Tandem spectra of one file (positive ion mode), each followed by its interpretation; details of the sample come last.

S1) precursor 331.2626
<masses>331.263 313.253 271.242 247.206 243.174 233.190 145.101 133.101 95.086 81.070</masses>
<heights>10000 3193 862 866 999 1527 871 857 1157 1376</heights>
<label>"precursor" "C22H33O+ loss of H2O" "" "C17H27O+ loss of C5H8O" "C17H23O+ loss of C5H12O" "C16H25O+ loss of C6H10O" "C11H13+" "C10H13+" "C7H11+" "C6H9+"</label>
Interpretation: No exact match. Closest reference: FA 18:3 ([M+H-H2O]+ 261.2213), shifted by +70.0419 (+C4H6O). That gives C22H35O2+. The scaffold is a hypothesis. Retention 7.0 min.

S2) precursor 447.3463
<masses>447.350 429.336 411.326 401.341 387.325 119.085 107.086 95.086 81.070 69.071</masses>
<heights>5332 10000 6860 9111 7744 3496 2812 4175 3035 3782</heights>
<label>"precursor" "C28H45O3+ loss of H2O" "C28H43O2+ loss of 2 H2O" "C27H45O2+ loss of CH2O2" "C26H43O2+ loss of C2H4O2" "C9H11+" "C8H11+" "C7H11+" "C6H9+" "C5H9+"</label>
Interpretation: Ion formula C28H47O4+; adduct and structure open. Retention 7.0 min.

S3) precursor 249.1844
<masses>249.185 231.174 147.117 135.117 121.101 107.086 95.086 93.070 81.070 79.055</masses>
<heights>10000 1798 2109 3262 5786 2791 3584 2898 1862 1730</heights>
<label>"precursor" "C16H23O+ loss of H2O" "C11H15+" "C10H15+" "C9H13+" "C8H11+" "C7H11+" "C7H9+" "C6H9+" "C6H7+"</label>
Interpretation: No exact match. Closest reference: FA 18:3;O ([M+H-H2O]+ 277.2162), shifted by -28.0313 (-C2H4). That gives C16H25O2+. The scaffold is a hypothesis. Retention 7.1 min.

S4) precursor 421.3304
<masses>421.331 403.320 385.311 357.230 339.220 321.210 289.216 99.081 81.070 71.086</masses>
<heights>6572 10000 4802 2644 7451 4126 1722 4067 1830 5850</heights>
<label>"precursor" "C26H43O3+ loss of H2O" "C26H41O2+ loss of 2 H2O" "" "" "" "" "C6H11O+" "C6H9+" "C5H11+"</label>
Interpretation: Ion formula C26H45O4+; adduct and structure open. Retention 7.1 min.

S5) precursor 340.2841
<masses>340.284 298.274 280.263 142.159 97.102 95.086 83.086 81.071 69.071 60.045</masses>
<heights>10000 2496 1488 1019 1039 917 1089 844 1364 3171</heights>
<label>"precursor" "C18H36NO2+ loss of C2H2O" "C18H34NO+ loss of C2H4O2" "C9H20N+" "C7H13+" "C7H11+" "C6H11+" "C6H9+" "C5H9+" "C2H6NO+"</label>
Interpretation: Ion formula C20H38NO3+; adduct and structure open. Retention 7.2 min.

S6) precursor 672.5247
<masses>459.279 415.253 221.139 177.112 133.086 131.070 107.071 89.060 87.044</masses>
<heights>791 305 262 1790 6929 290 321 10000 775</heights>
<label>"" "" "" "C8H17O4+" "C6H13O3+" "" "" "C4H9O2+" "C4H7O2+"</label>
Interpretation: C34H74NO11+; most likely C34H70O11 as [M+NH4]+. No structure assigned. Class: Organooxygen compounds. Retention 7.6 min.
Ranked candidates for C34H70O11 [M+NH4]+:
0.28 CCCCCCCCCCCCCCOCCOCCOCCOCCOCCOCCOCCOCCOCCOCCO
0.05 CCCCCCCCCCCCC(C)OCCOCCOCCOCCOCCOCCOCCOCCOCCOCCO (in silico)
0.67 not listed

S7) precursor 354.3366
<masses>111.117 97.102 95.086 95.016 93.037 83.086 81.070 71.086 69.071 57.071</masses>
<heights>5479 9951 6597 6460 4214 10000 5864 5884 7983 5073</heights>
<label>"C8H15+" "C7H13+" "C7H11+" "" "" "C6H11+" "C6H9+" "C5H11+" "C5H9+" "C4H9+"</label>
Interpretation: Ion formula C22H44NO2+; adduct and structure open. Retention 7.9 min.

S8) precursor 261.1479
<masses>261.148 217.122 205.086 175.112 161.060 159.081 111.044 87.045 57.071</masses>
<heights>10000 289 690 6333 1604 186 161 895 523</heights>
<label>"precursor" "C14H17O2+ loss of C2H4O" "C12H13O3+ loss of C4H8" "C12H15O+ loss of C4H6O2" "C10H9O2+" "" "" "C4H7O2+" "C4H9+"</label>
Interpretation: Ion formula C16H21O3+; adduct and structure open. Retention 8.0 min.

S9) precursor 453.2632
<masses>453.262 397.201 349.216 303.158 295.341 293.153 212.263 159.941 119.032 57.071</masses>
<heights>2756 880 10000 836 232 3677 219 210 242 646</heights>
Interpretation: No annotation. Retention 8.0 min.

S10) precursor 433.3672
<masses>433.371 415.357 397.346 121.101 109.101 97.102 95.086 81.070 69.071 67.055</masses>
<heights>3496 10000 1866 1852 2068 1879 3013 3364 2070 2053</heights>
<label>"precursor" "C28H47O2+ loss of H2O" "" "C9H13+" "C8H13+" "C7H13+" "C7H11+" "C6H9+" "C5H9+" "C5H7+"</label>
Interpretation: Ion formula C28H49O3+; adduct and structure open. Retention 8.2 min.

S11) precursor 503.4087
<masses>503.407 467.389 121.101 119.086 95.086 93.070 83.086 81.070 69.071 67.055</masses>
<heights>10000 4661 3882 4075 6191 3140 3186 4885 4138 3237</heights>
<label>"precursor" "C32H51O2+ loss of 2 H2O" "C9H13+" "C9H11+" "C7H11+" "C7H9+" "C6H11+" "C6H9+" "C5H9+" "C5H7+"</label>
Interpretation: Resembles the [M+H-H2O]+ spectrum of Panaxatriol (CC1(C)CCCC(C)(C2CCC3(C)C2C(O)CC2C4(C)CCC(O)C(C)(C)C4C(O)CC23C)O1, m/z 459.3833); the precursor differs by +C2H4O. That gives C32H55O4+. The formula is firmer than the structure. Retention 8.2 min.

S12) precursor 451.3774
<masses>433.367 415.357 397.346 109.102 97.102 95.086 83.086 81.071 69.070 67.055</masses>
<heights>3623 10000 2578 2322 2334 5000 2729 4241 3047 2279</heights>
<label>"C28H49O3+ loss of H2O" "C28H47O2+ loss of 2 H2O" "C28H45O+ loss of 3 H2O" "C8H13+" "C7H13+" "C7H11+" "C6H11+" "C6H9+" "C5H9+" "C5H7+"</label>
Interpretation: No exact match. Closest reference: Panaxatriol, CC1(C)CCCC(C)(C2CCC3(C)C2C(O)CC2C4(C)CCC(O)C(C)(C)C4C(O)CC23C)O1 ([M+H]+ 477.3938), shifted by -26.0157 (-C2H2). Ion C28H51O4+, neutral C28H50O4. The scaffold is a hypothesis. Retention 8.2 min.

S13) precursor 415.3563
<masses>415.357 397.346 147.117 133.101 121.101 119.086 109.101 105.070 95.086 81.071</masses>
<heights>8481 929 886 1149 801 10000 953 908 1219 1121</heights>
<label>"precursor" "C28H45O+ loss of H2O" "C11H15+" "C10H13+" "C9H13+" "C9H11+" "C8H13+" "C8H9+" "C7H11+" "C6H9+"</label>
Interpretation: Ion formula C28H47O2+; adduct and structure open. Co-elutes with S10, which gives this ion as a fragment: possibly formed in the source. Retention 8.2 min.

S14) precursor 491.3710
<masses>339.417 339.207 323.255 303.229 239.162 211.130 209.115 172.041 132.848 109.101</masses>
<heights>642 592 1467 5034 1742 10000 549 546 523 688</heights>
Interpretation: No annotation. Retention 8.5 min.

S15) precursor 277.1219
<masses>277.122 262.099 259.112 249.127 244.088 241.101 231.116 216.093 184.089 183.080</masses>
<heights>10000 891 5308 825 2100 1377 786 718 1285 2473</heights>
<label>"precursor" "C18H14O2+•" "C19H15O+ loss of H2O" "C18H17O+ loss of CO" "C18H12O+•" "C19H13+ loss of 2 H2O" "" "C17H12+•" "C13H12O+•" "C13H11O+ loss of C6H6O"</label>
Interpretation: C19H17O2+; most likely C19H16O2 as [M+H]+. No structure assigned. Retention 8.7 min.
Ranked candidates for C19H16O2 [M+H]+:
0.11 2-[2-(2-hydroxyphenyl)-3-methylphenyl]phenol, Cc1cccc(-c2ccccc2O)c1-c1ccccc1O
0.10 2-[3-(2-hydroxyphenyl)-2-methylphenyl]phenol, Cc1c(-c2ccccc2O)cccc1-c1ccccc1O
0.79 not listed

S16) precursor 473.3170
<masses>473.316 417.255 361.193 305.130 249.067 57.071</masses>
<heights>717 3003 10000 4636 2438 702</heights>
<label>"precursor" "C25H38O3P+ loss of C4H8" "C21H30O3P+" "C17H22O3P+" "C13H14O3P+" "C4H9+"</label>
Interpretation: C29H46O3P+; most likely C29H45O3P as [M+H]+. No structure assigned. Class: Benzene and substituted derivatives. Retention 9.1 min.
Ranked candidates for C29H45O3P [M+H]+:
0.25 CC(C)(C)c1ccc(OP(C)(=O)Oc2ccc(C(C)(C)C)cc2C(C)(C)C)c(C(C)(C)C)c1
0.14 bis(2,4-ditert-butylphenyl) methyl phosphite, COP(Oc1ccc(C(C)(C)C)cc1C(C)(C)C)Oc1ccc(C(C)(C)C)cc1C(C)(C)C
0.11 Cc1cc(C(C)(C)C)c(OP(O)Oc2ccc(C(C)(C)C)cc2C(C)(C)C)c(C(C)(C)C)c1
0.50 not listed

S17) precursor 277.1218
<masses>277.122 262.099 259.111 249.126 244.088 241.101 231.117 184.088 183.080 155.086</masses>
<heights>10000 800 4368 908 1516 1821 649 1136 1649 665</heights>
<label>"precursor" "C18H14O2+•" "C19H15O+ loss of H2O" "" "" "C19H13+ loss of 2 H2O" "C18H15+ loss of CH2O2" "C13H12O+•" "C13H11O+ loss of C6H6O" "C12H11+"</label>
Interpretation: C19H17O2+; most likely C19H16O2 as [M+H]+. No structure assigned. Retention 9.4 min.
Ranked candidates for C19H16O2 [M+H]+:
0.11 2-[2-(2-hydroxyphenyl)-3-methylphenyl]phenol, Cc1cccc(-c2ccccc2O)c1-c1ccccc1O
0.10 2-[3-(2-hydroxyphenyl)-2-methylphenyl]phenol, Cc1c(-c2ccccc2O)cccc1-c1ccccc1O
0.79 not listed

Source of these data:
Organism: Homo sapiens
Mass spectrometer: Q Exactive
Study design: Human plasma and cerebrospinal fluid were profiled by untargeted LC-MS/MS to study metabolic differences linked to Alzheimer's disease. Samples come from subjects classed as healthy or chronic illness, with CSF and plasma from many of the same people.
Clinical group: healthy
Method: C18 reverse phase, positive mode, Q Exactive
Extract: methanol-water (4:1)
Material: blood plasma
Title: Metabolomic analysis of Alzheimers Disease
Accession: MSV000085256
